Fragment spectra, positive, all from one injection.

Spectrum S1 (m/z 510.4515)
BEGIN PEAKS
228.1960[1.00] C13H26NO2+;
175.1482[0.54] C13H19+;
95.0855[0.52] C7H11+;
109.1012[0.42] C8H13+;
193.1584[0.33] C13H21O+;
81.0699[0.24] C6H9+;
89.0598[0.18];
83.0856[0.17] C6H11+;
123.1169[0.17] C9H15+;
133.1012[0.17] C10H13+;
97.1012[0.15] C7H13+;
211.1691[0.13] C13H23O2+;
151.1482[0.13] C11H19+;
97.0648[0.13] C6H9O+;
119.0856[0.13] C9H11+;
135.1167[0.12] C10H15+;
149.1328[0.10] C11H17+;
123.0804[0.10];
172.1333[0.09] C9H18NO2+;
121.1011[0.08];
107.0854[0.08] C8H11+;
111.1168[0.08] C8H15+;
133.0861[0.07];
147.1161[0.07] C11H15+;
112.0754[0.07] C6H10NO+;
111.0804[0.07] C7H11O+;
137.1325[0.06] C10H17+;
105.0701[0.06] C8H9+;
109.0650[0.06] C7H9O+;
137.0962[0.05];
229.1802[0.05] C13H25O3+;
93.0701[0.05] C7H9+;
126.0916[0.05] C7H12NO+;
161.1316[0.04] C12H17+;
79.0546[0.04] C6H7+;
85.1010[0.04] C6H13+
END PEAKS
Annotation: Tentative composition C31H60NO4+. Estimated probability 0.88. RT = 698 s

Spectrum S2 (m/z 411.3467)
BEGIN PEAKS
109.1012[1.00] C8H13+;
95.0855[0.68] C7H11+;
361.3099[0.66] C24H41O2+ (loss of CH6O2);
121.1010[0.47];
111.0803[0.44] C7H11O+;
123.1169[0.39] C9H15+;
123.0804[0.36];
137.0960[0.36];
81.0701[0.34] C6H9+;
107.0854[0.31] C8H11+;
135.1168[0.31] C10H15+;
149.1323[0.30] C11H17+;
163.1481[0.30] C12H19+;
97.1010[0.28] C7H13+;
83.0857[0.22] C6H11+;
125.0962[0.20] C8H13O+;
137.1324[0.19] C10H17+;
151.1119[0.19] C10H15O+;
139.1118[0.18] C9H15O+;
93.0699[0.17] C7H9+;
235.2058[0.17] C16H27O+;
111.1168[0.17] C8H15+;
97.0649[0.16] C6H9O+;
133.1012[0.15] C10H13+;
147.1163[0.14] C11H15+;
191.1798[0.14] C14H23+;
165.1272[0.13] C11H17O+;
343.2999[0.13] C24H39O+ (loss of CH8O3);
141.0904[0.13] C8H13O2+;
109.0650[0.13] C7H9O+;
347.2964[0.12];
151.1475[0.11] C11H19+;
161.1330[0.11] C12H17+;
179.1424[0.10] C12H19O+;
119.0852[0.09] C9H11+;
177.1282[0.09] C12H17O+
END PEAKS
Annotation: Ion formula C25H47O4+; adduct and structure open. Estimated probability 0.98. RT = 683 s

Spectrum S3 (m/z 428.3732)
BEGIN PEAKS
361.3099[1.00] C24H41O2+ (loss of CH9NO2);
109.1011[0.83] C8H13+;
95.0855[0.64] C7H11+;
123.1166[0.53] C9H15+;
121.1012[0.35];
81.0700[0.29] C6H9+;
137.1323[0.27] C10H17+;
149.1328[0.26] C11H17+;
163.1483[0.26] C12H19+;
137.0963[0.25];
83.0857[0.25] C6H11+;
135.1168[0.25] C10H15+;
111.0804[0.23] C7H11O+;
107.0856[0.22] C8H11+;
97.1012[0.20] C7H13+;
123.0805[0.20];
379.3205[0.19] C24H43O3+ (loss of CH7NO);
111.1168[0.18] C8H15+;
343.2989[0.18] C24H39O+ (loss of CH11NO3);
177.1641[0.14] C13H21+;
151.1116[0.14] C10H15O+;
119.0857[0.14] C9H11+;
179.1429[0.14] C12H19O+;
235.2054[0.14] C16H27O+;
97.0648[0.13] C6H9O+;
333.3147[0.12] C23H41O+ (loss of C2H9NO3);
125.0961[0.12] C8H13O+;
191.1793[0.11] C14H23+;
141.0908[0.10] C8H13O2+;
85.0647[0.10] C5H9O+;
114.0915[0.10];
133.1012[0.10] C10H13+;
193.1571[0.10];
109.0646[0.09] C7H9O+;
169.1224[0.09] C10H17O2+;
151.1483[0.09] C11H19+
END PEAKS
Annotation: Ion formula C25H50NO4+; adduct and structure open. Estimated probability 1.00. RT = 684 s

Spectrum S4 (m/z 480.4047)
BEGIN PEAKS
266.2114[1.00] C16H28NO2+;
249.1850[0.82] C16H25O2+;
448.3787[0.34] C28H50NO3+ (loss of CH4O);
281.2113[0.33] C17H29O3+;
172.1696[0.27] C10H22NO+;
189.1638[0.24] C14H21+;
95.0854[0.16] C7H11+;
231.1745[0.15] C16H23O+;
81.0701[0.13] C6H9+;
298.2365[0.13];
109.1011[0.12] C8H13+;
93.0699[0.12] C7H9+;
107.0854[0.11] C8H11+;
248.2010[0.11] C16H26NO+;
161.0963[0.10] C11H13O+;
121.1011[0.10];
213.1639[0.09] C16H21+;
123.1167[0.09] C9H15+;
480.4076[0.09] C29H54NO4+ precursor;
119.0853[0.09] C9H11+;
147.1170[0.08] C11H15+;
154.1589[0.07] C10H20N+;
127.0752[0.07] C7H11O2+;
133.1013[0.07] C10H13+;
135.1165[0.07] C10H15+;
97.0650[0.06] C6H9O+;
105.0701[0.05] C8H9+;
221.1900[0.05] C15H25O+;
83.0857[0.05] C6H11+;
145.1014[0.05] C11H13+;
187.1472[0.05] C14H19+;
123.0806[0.05];
149.1330[0.05] C11H17+;
131.0853[0.05] C10H11+;
161.1328[0.05] C12H17+;
424.0570[0.04]
END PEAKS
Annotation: Tentative composition C29H54NO4+. Estimated probability 0.81. RT = 701 s

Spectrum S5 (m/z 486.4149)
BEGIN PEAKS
109.1012[1.00] C8H13+;
123.1167[0.81] C9H15+;
95.0855[0.71] C7H11+;
99.0804[0.40] C6H11O+;
81.0700[0.38] C6H9+;
151.1481[0.35] C11H19+;
137.1324[0.35] C10H17+;
83.0857[0.33] C6H11+;
283.2623[0.30] C18H35O2+;
97.1012[0.26] C7H13+;
111.1167[0.25] C8H15+;
121.1008[0.25];
149.1322[0.23] C11H17+;
107.0855[0.21] C8H11+;
135.1166[0.20] C10H15+;
247.2432[0.18];
163.1476[0.17] C12H19+;
191.1796[0.17] C14H23+;
387.3267[0.15] C26H43O2+ (loss of C2H13NO3);
125.1324[0.14] C9H17+;
419.3519[0.14] C27H47O3+ (loss of CH9NO2);
125.0963[0.13] C8H13O+;
127.1119[0.13] C8H15O+;
177.1639[0.12] C13H21+;
141.1273[0.12] C9H17O+;
165.1642[0.12] C12H21+;
93.0699[0.10] C7H9+;
111.0805[0.10] C7H11O+;
155.1066[0.10] C9H15O2+;
113.0962[0.10] C7H13O+;
123.0806[0.10];
137.0961[0.09];
85.0648[0.09] C5H9O+;
114.0914[0.09];
165.1276[0.09] C11H17O+;
175.1481[0.09] C13H19+
END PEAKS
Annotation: Ion formula C28H56NO5+; adduct and structure open. Estimated probability 0.99. RT = 695 s

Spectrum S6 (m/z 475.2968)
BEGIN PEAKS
363.1721[1.00] C20H28O4P+;
251.0467[0.80] C12H12O4P+;
307.1094[0.75] C16H20O4P+;
419.2358[0.14]
END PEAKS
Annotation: Likely formula C28H43O4P ([M+H]+, ion C28H44O4P+). Likely class: Organic phosphoric acids and derivatives. Estimated probability 0.99. RT = 778 s.
Ranked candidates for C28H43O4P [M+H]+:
bis(2,4-ditert-butylphenyl) hydrogen phosphate, CC(C)(C)c1ccc(OP(=O)(O)Oc2ccc(C(C)(C)C)cc2C(C)(C)C)c(C(C)(C)C)c1, p=41%
something else, p=59%

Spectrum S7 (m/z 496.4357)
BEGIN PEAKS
228.1959[1.00] C13H26NO2+;
175.1481[0.56] C13H19+;
314.2325[0.42] C17H32NO4+;
95.0854[0.40] C7H11+;
109.1012[0.36] C8H13+;
193.1587[0.36] C13H21O+;
81.0700[0.24] C6H9+;
172.1693[0.21] C10H22NO+;
97.1011[0.19] C7H13+;
211.1695[0.17] C13H23O2+;
83.0857[0.17] C6H11+;
123.1169[0.14] C9H15+;
282.2070[0.14] C16H28NO3+;
119.0858[0.14] C9H11+;
133.1011[0.11] C10H13+;
147.1169[0.10] C11H15+;
151.1479[0.10] C11H19+;
121.1010[0.09];
107.0854[0.09] C8H11+;
97.0646[0.09] C6H9O+;
154.1590[0.09] C10H20N+;
111.0805[0.09] C7H11O+;
123.0803[0.08];
111.0439[0.07] C6H7O2+;
135.1168[0.07] C10H15+;
137.0962[0.07];
210.1858[0.07] C13H24NO+;
93.0698[0.07] C7H9+;
149.1326[0.07] C11H17+;
111.1168[0.06] C8H15+;
229.1788[0.06] C13H25O3+;
85.0649[0.06] C5H9O+;
264.1963[0.06] C16H26NO2+;
137.1323[0.06] C10H17+;
163.1481[0.05] C12H19+;
115.0756[0.05] C6H11O2+
END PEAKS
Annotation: Tentative composition C30H58NO4+. Estimated probability 0.84. RT = 686 s

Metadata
Source given for the study: environmental samples
Instrument: Q Exactive
Sample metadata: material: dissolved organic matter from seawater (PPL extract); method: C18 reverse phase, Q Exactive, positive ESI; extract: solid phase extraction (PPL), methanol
Data set: Lab ETNP 2017 and 2018
